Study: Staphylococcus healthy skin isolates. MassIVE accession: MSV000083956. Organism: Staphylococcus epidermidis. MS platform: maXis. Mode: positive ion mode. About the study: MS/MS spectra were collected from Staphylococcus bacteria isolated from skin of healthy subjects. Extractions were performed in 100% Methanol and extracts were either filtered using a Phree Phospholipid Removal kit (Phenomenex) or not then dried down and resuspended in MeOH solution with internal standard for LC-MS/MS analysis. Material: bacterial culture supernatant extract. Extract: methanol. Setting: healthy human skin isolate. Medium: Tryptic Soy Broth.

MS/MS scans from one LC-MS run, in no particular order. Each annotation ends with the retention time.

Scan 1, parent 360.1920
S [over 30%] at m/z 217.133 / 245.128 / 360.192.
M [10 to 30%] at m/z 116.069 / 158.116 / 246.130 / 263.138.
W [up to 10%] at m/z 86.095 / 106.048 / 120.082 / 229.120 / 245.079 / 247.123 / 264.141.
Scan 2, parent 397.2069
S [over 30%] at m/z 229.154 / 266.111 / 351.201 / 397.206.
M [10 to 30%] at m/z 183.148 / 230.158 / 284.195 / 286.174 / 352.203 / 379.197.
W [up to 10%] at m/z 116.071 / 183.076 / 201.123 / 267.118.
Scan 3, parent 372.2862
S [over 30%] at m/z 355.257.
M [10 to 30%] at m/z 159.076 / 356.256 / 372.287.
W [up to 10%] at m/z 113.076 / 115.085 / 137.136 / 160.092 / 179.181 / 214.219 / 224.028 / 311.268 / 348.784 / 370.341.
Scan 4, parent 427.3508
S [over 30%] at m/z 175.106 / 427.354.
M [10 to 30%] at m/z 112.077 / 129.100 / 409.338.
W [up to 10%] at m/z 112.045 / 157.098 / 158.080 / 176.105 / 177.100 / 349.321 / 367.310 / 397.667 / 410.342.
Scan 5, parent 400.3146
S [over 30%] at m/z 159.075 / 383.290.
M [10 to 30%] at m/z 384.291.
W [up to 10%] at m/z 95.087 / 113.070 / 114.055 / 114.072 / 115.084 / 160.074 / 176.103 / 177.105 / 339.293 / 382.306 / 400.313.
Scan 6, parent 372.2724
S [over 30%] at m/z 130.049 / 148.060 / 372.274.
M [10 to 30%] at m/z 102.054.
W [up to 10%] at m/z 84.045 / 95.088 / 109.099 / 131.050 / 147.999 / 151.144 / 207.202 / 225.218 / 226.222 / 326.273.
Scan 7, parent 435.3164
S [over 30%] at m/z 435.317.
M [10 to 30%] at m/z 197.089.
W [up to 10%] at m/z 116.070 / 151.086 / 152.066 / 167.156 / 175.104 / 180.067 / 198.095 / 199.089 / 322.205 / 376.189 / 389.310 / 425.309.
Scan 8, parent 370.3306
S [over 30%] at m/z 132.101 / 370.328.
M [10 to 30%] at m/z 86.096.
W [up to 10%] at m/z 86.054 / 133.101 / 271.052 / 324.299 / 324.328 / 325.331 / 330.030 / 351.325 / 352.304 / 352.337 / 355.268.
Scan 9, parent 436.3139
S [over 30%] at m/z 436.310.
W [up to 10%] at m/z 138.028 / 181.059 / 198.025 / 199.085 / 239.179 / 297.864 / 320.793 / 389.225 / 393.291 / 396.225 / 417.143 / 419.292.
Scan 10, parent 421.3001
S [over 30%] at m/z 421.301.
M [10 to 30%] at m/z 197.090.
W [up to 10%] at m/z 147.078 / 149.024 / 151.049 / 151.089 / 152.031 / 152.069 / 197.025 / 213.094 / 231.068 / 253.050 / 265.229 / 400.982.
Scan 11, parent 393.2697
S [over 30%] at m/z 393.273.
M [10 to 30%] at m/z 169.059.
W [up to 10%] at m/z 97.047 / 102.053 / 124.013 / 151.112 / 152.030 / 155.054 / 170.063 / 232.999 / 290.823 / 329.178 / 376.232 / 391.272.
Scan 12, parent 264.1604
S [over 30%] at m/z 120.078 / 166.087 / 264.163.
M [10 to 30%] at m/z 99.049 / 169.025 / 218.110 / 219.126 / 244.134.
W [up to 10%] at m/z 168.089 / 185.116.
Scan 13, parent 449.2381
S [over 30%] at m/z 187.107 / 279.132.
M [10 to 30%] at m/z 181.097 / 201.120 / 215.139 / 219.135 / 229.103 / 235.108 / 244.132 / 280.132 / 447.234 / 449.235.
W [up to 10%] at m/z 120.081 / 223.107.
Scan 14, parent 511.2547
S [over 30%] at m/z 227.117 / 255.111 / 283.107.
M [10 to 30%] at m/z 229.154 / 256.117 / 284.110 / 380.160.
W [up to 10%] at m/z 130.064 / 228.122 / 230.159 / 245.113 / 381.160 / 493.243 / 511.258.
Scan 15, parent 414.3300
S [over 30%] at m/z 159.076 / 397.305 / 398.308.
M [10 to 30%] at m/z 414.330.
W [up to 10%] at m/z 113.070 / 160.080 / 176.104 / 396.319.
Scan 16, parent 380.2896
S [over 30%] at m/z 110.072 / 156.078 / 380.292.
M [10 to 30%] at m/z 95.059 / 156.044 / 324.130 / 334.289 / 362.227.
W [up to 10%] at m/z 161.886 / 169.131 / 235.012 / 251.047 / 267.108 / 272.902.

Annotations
1 (360.1920): C19H26N3O4+; most likely C19H25N3O4 as [M+H]+. No structure assigned. Observed at 2.4 min.
Candidates for C19H25N3O4 [M+H]+, with the chance of each: Pro-Phe-Pro, O=C(NC(Cc1ccccc1)C(=O)N1CCCC1C(=O)O)C1CCCN1 0.53; Phe-Pro-Pro, NC(Cc1ccccc1)C(=O)N1CCCC1C(=O)N1CCCC1C(=O)O 0.10; not listed 0.37
2 (397.2069): C18H29N4O6+; most likely C18H28N4O6 as [M+H]+. No structure assigned. Class: Polypeptides. Observed at 2.5 min.
Candidates for C18H28N4O6 [M+H]+, with the chance of each: CCC(C)C(NC(=O)C1CCCN1C(=O)CNC(=O)C1CCC(=O)N1)C(=O)O (in silico) 0.18; CC(C)CC(NC(=O)C1CCCN1C(=O)CNC(=O)C1CCC(=O)N1)C(=O)O (in silico) 0.05; not listed 0.77
3 (372.2862): C19H38N3O4+; most likely C19H37N3O4 as [M+H]+. No structure assigned. Observed at 5.2 min.
4 (427.3508): C24H47N2O4+; most likely C24H46N2O4 as [M+H]+. No structure assigned. Observed at 6.6 min.
Candidates for C24H46N2O4 [M+H]+, with the chance of each: CCCCCCCCCCCCCCCCC(=O)NC(CCCNC(C)=O)C(=O)O (in silico) 0.16; CCCCCCCCCCCCCCCCC(=O)NCCCC(NC(C)=O)C(=O)O (in silico) 0.07; not listed 0.77
5 (400.3146): C21H42N3O4+; most likely C21H41N3O4 as [M+H]+. No structure assigned. Class: Carboxylic acids and derivatives. Observed at 5.8 min.
Candidates for C21H41N3O4 [M+H]+, with the chance of each: Citrulline-C15:0, CCCCCCCCCCCCCCC(=O)NC(CCCNC(N)=O)C(=O)O (in silico) 0.09; not listed 0.91
6 (372.2724): C20H38NO5+; most likely C20H37NO5 as [M+H]+. No structure assigned. Class: Carboxylic acids and derivatives. Observed at 6.1 min.
Candidates for C20H37NO5 [M+H]+, with the chance of each: 2-(pentadecanoylamino)pentanedioic acid, CCCCCCCCCCCCCCC(=O)NC(CCC(=O)O)C(=O)O (in silico) 0.10; not listed 0.90
7 (435.3164): C23H44N2NaO4+; most likely C23H44N2O4 as [M+Na]+. No structure assigned. Class: Carboxylic acids and derivatives. This ion alone may not settle the call. Observed at 6.4 min.
8 (370.3306): C22H44NO3+; most likely C22H43NO3 as [M+H]+. No structure assigned. Class: Carboxylic acids and derivatives. Observed at 7.6 min.
Candidates for C22H43NO3 [M+H]+, with the chance of each: Leu-C16:0, CCCCCCCCCCCCCCCC(=O)NC(CC(C)C)C(=O)O 0.38; N-Palmitoyl isoleucine, CCCCCCCCCCCCCCCC(=O)NC(C(=O)O)C(C)CC 0.15; not listed 0.47
9 (436.3139): C22H43N3NaO4+; most likely C22H43N3O4 as [M+Na]+. No structure assigned. Class: Carboxylic acids and derivatives. This ion alone may not settle the call. Observed at 6.2 min.
10 (421.3001): C22H42N2NaO4+; most likely C22H42N2O4 as [M+Na]+. No structure assigned. Class: Carboxylic acids and derivatives. This ion alone may not settle the call. Observed at 6.0 min.
11 (393.2697): Ion formula C20H38N2NaO4+; adduct and structure open. This ion alone may not settle the call. Observed at 5.8 min.
12 (264.1604): C15H22NO3+; most likely C15H21NO3 as [M+H]+. No structure assigned. Class: Carboxylic acids and derivatives. Observed at 4.3 min.
Candidates for C15H21NO3 [M+H]+, with the chance of each: Phe-C6:0, CCCCCC(=O)NC(Cc1ccccc1)C(=O)O 0.27; 2-(4-methylpentanoylamino)-3-phenylpropanoic acid, CC(C)CCC(=O)NC(Cc1ccccc1)C(=O)O 0.07; not listed 0.66
13 (449.2381): C22H33N4O6+; most likely C22H32N4O6 as [M+H]+. No structure assigned. Observed at 2.3 min.
14 (511.2547): C27H35N4O6+; most likely C27H34N4O6 as [M+H]+. No structure assigned. Observed at 3.9 min.
15 (414.3300): C22H44N3O4+; most likely C22H43N3O4 as [M+H]+. No structure assigned. Observed at 6.2 min.
Candidates for C22H43N3O4 [M+H]+, with the chance of each: Citrulline-C16:0, CCCCCCCCCCCCCCCC(=O)NC(CCCNC(N)=O)C(=O)O (in silico) 0.17; not listed 0.83
16 (380.2896): C21H38N3O3+; most likely C21H37N3O3 as [M+H]+. No structure assigned. Class: Carboxylic acids and derivatives. Observed at 5.3 min.
